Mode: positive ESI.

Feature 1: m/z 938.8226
287.2368;0.011 C20H31O+
313.2531;0.018 C22H33O+
327.2870;0.006 C20H39O3+
339.2910;0.009 C21H39O3+
353.3053;0.007 C22H41O3+
355.3192;0.006 C22H43O3+
565.5209;0.012 C36H69O4+
577.5191;0.018 C37H69O4+
578.5190;0.014
591.5339;0.120 C38H71O4+
593.5491;0.010 C38H73O4+
599.5037;0.008 C39H67O4+
600.4990;0.007 C38H66NO4+
605.5438;0.011
606.5505;0.007
614.6249;0.008 C42H80NO+
617.5469;0.063 C40H73O4+
619.5663;0.019 C40H75O4+
623.4952;0.014 C40H65NO4+•
625.5206;0.013 C41H69O4+
627.5287;0.014
628.5447;0.011
629.5353;0.011
634.6528;0.023 C42H84NO2+
637.5309;0.015 C38H71NO6+•
639.5313;0.040 C42H71O4+
641.5524;0.008 C42H73O4+
651.5398;0.041 C39H73NO6+•
653.5610;0.006
655.5609;0.022 C43H75O4+
658.6596;0.007
665.5538;0.016 C44H73O4+
856.7474;0.083 C58H98NO3+ (C2H10O3 lost)
920.8781;0.032
921.7966;0.055 C60H105O6+ (NH3 lost)
938.8210;1.000 C60H108NO6+ precursor
Ion formula C60H108NO6+; adduct and structure open. Likely class: Glycerolipids. It comes off at 10.5 min.

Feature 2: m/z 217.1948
53.0411;0.016
55.0536;0.017 C4H7+
55.0621;0.044
65.0446;0.012
67.0564;0.088
69.0689;0.019 C5H9+
77.0394;0.039 C6H5+
79.0546;0.066 C6H7+
81.0705;0.066 C6H9+
83.0883;0.041
91.0529;0.035
93.0704;0.084 C7H9+
95.0876;0.040
98.9751;0.080
105.0706;0.086 C8H9+
107.0833;0.077
109.1015;0.070 C8H13+
115.0562;0.008
117.0685;0.032
119.0852;0.081 C9H11+ (C7H14 lost)
121.1008;0.186 C9H13+ (C7H12 lost)
123.1185;0.058
133.0982;0.090
135.1159;0.141 C10H15+ (C6H10 lost)
147.1180;0.153 C11H15+ (C5H10 lost)
155.0697;0.018
156.9338;0.009
157.0184;0.042
161.1322;0.140 C12H17+ (C4H8 lost)
173.0828;0.039
217.1944;1.000 C16H25+ precursor
Ion formula C16H25+; adduct and structure open. It comes off at 10.7 min.

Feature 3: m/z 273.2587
55.0560;0.023
57.0734;0.021
69.0697;0.024 C5H9+
79.0549;0.025 C6H7+
81.0700;0.064 C6H9+
81.0765;0.016
83.0871;0.026
91.0555;0.038
93.0699;0.034 C7H9+
95.0850;0.116 C7H11+
97.1026;0.031
105.0714;0.052
107.0836;0.043
107.0895;0.026
109.1014;0.061 C8H13+
119.0851;0.081 C9H11+
121.1022;0.039 C9H13+
123.1166;0.018 C9H15+
131.0824;0.016
133.1004;0.083 C10H13+
135.1164;0.086 C10H15+
137.1324;0.021 C10H17+
147.1161;0.141 C11H15+
149.1314;0.021 C11H17+
151.1476;0.042 C11H19+
161.1335;0.114 C12H17+
163.1453;0.057
175.1485;0.097 C13H19+ (C7H14 lost)
177.1662;0.057
179.1808;0.031
189.1614;0.043
191.1798;0.042 C14H23+ (C6H10 lost)
213.0602;0.031
217.1933;0.088
231.2159;0.016
273.2564;1.000 C20H33+ precursor
Ion formula C20H33+; adduct and structure open. It comes off at 10.7 min.

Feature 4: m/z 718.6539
149.1275;0.026
184.0719;0.140
233.2264;0.033
369.3523;1.000 C27H45+
395.3662;0.028
397.3822;0.125 C29H49+
536.8936;0.033
658.6201;0.202
658.8674;0.037
700.7039;0.095
701.7485;0.151
718.6467;0.724 C49H84NO2+ precursor
Fragments are those of a cholesteryl ester. Mass fits CE 22:4, C49H80O2, as [M+NH4]+. It comes off at 10.9 min.

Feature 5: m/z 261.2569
55.0582;0.044
57.0758;0.019
67.0558;0.068
69.0694;0.023 C5H9+
71.0860;0.043 C5H11+
79.0570;0.086
81.0705;0.196 C6H9+
83.0872;0.046
91.0544;0.032 C7H7+
91.0710;0.016
93.0708;0.054 C7H9+
95.0860;0.173 C7H11+
98.9749;0.103
105.0701;0.037 C8H9+
107.0853;0.093 C8H11+
109.0995;0.112
109.1114;0.041
118.9703;0.018
121.1005;0.163 C9H13+
123.1161;0.073 C9H15+
135.1155;0.238
136.1194;0.020
137.1315;0.033 C10H17+
141.0077;0.057
148.1195;0.027
149.1318;0.274 C11H17+
151.1458;0.044
163.1461;0.099
163.1602;0.014
165.1614;0.068
177.1638;0.092 C13H21+ (C6H12 lost)
179.1754;0.015
191.1762;0.076
205.1955;0.158 C15H25+ (C4H8 lost)
242.9694;0.026
261.2573;1.000 C19H33+ precursor
Ion formula C19H33+; adduct and structure open. Likely class: Unsaturated hydrocarbons. It comes off at 10.9 min.

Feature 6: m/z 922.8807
88.1130;0.007
239.2353;0.006
523.4698;0.039 C33H63O4+
537.4901;0.052 C34H65O4+
551.5029;0.106 C35H67O4+
565.5184;0.026 C36H69O4+
579.5328;0.049 C37H71O4+
593.5529;0.012
607.5637;0.016 C39H75O4+
621.5807;0.068 C40H77O4+
635.5981;0.043 C41H79O4+
649.6124;0.304 C42H81O4+
663.6285;0.070 C43H83O4+
677.6427;0.070 C44H85O4+
837.6862;0.009
922.8798;1.000 C58H116NO6+ precursor
[M+NH4]+ of TG 55:0, C58H112O6 (rule-based lipid annotation). It comes off at 11.4 min.

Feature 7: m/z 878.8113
184.0722;0.009
576.5028;0.010
577.5157;0.274 C37H69O4+
577.6714;0.008
578.5224;0.067
579.5338;0.361 C37H71O4+
580.5336;0.019 C36H70NO4+
604.5375;0.053
605.5476;0.383 C39H73O4+
607.5704;0.010
818.7040;0.008
861.7767;0.015
878.8140;1.000 C55H108NO6+ precursor
C55H108NO6+; most likely C55H104O6 as [M+NH4]+. No structure assigned. Likely class: Glycerolipids. It comes off at 11.4 min.

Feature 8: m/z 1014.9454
263.2368;0.006
601.5198;0.210 C39H69O4+
603.5334;0.012 C39H71O4+
629.5500;0.019 C41H73O4+
657.5824;0.007
659.6002;0.008
687.6252;0.007
691.6630;0.010 C45H87O4+
713.6457;0.012 C47H85O4+
715.6598;0.211 C47H87O4+
717.6760;0.193 C47H89O4+
719.7048;0.006
741.6797;0.014 C49H89O4+
743.6877;0.008
956.8733;0.010
997.9128;0.027 C65H121O6+ (NH3 lost)
1014.9456;1.000 C65H124NO6+ precursor
Lipid: TG 62:3 (C65H120O6, [M+NH4]+). It comes off at 11.6 min.

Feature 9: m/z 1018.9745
577.5177;0.022 C37H69O4+
605.5510;0.083 C39H73O4+
633.5817;0.065 C41H77O4+
661.6133;0.250 C43H81O4+
689.6447;0.074 C45H85O4+
691.6572;0.006
717.6763;0.102 C47H89O4+
719.6917;0.224 C47H91O4+
745.7084;0.037 C49H93O4+
1001.9445;0.006
1018.9749;1.000 C65H128NO6+ precursor
Lipid: TG 62:1 (C65H124O6, [M+NH4]+). It comes off at 12.1 min.

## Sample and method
Preparation in this study: Serum lipid extraction.
Run type: pooled QC
Method: LC-QTOF positive mode
Data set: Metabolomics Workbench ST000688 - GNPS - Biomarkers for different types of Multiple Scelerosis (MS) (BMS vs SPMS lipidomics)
